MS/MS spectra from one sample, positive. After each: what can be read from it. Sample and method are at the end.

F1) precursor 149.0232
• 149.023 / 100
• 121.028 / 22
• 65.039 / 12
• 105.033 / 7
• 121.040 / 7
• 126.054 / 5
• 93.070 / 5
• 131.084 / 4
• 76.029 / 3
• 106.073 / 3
The ion is C8H5O3+. Retention time: 8.0 min.

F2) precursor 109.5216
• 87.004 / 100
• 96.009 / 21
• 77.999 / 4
No annotation. Retention time: 8.1 min.

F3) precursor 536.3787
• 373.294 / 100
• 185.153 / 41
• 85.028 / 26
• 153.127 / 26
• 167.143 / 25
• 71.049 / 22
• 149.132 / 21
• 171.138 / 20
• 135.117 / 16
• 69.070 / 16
Likely formula C27H50O9 ([M+NH4]+, ion C27H54NO9+). Retention time: 8.2 min.
Candidates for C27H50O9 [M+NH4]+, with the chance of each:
  CCCCCCCCC(CC(=O)OC(CCCCCCC)CC(=O)O)OC1OC(C)C(O)C(O)C1O 0.07
  CCCCCCCCC(CC(=O)O)OC(=O)CC(CCCCCCC)OC1OC(C)C(O)C(O)C1O (in silico) 0.03
  something else 0.90

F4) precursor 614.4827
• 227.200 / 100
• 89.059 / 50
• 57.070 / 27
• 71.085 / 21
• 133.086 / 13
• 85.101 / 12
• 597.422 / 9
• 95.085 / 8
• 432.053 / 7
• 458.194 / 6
Likely formula C31H64O10 ([M+NH4]+, ion C31H68NO10+). Retention time: 8.3 min.
Candidates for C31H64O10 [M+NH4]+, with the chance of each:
  CCCCCCCCCCCCCOCCOCCOCCOCCOCCOCCOCCOCCOCCO 0.25
  CC(C)CCCCCCCCCCOCCOCCOCCOCCOCCOCCOCCOCCOCCO 0.07
  something else 0.68

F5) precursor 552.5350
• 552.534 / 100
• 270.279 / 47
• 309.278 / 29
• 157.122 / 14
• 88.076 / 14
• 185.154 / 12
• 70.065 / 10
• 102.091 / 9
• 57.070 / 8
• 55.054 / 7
Ion formula probably C35H70NO3+. Retention time: 8.6 min.

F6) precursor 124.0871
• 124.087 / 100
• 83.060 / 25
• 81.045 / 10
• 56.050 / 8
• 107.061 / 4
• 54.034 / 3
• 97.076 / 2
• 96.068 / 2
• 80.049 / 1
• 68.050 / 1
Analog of 5-methylcytosine (Cc1cnc(=O)[nH]c1N); mass difference -1.9793, +CH2 -O. Ion C6H10N3+, neutral C6H9N3. Treat the relationship as a lead only. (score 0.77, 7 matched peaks). Retention time: 9.0 min.

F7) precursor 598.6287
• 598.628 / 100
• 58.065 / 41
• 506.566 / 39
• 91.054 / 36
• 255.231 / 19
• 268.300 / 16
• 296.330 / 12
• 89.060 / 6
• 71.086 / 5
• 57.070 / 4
The ion is C42H80N+. Retention time: 9.0 min.

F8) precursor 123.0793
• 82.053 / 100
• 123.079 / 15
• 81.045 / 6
No confident match or formula. Retention time: 9.1 min.

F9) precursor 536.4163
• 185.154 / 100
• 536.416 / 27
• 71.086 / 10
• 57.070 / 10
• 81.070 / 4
The ion is C28H58NO8+. Retention time: 9.1 min.

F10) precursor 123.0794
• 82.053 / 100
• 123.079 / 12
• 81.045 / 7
Unassigned. Retention time: 9.2 min.

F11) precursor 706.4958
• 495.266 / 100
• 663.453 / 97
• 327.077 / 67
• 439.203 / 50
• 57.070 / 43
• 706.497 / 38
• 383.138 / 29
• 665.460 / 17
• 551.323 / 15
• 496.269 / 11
Not annotated. Retention time: 9.4 min.

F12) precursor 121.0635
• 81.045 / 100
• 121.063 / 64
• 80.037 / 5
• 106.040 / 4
No annotation. Retention time: 9.8 min.

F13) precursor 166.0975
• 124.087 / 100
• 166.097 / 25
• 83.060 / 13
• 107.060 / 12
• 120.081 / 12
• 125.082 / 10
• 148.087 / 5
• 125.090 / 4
Likely formula C8H11N3O ([M+H]+, ion C8H12N3O+). Retention time: 9.8 min.
Candidates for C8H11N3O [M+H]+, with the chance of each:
  N-(2,5-dimethylpyrimidin-4-yl)acetamide, CC(=O)Nc1nc(C)ncc1C (in silico) 0.07
  CC(=O)Nc1cnc(C)nc1C (in silico) 0.04
  something else 0.89

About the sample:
Organism or sample type: Pseudomonas aeruginosa
Acquired on: Q Exactive
Study design: Eight clinical Pseudomonas aeruginosa isolates from cystic fibrosis patients were cultured in LB and extracted with three solvent methods to profile specialized metabolites such as quinolones, rhamnolipids, phenazines and pyochelins. Extraction solvent effects on metabolite diversity were compared.
Extract: ethyl acetate then methanol
Strain: isolate VVP6
Material: culture
Medium: Lysogeny Broth (LB)
Health: cystic fibrosis clinical isolate
Data set: P aeruginosa specialized metabolome
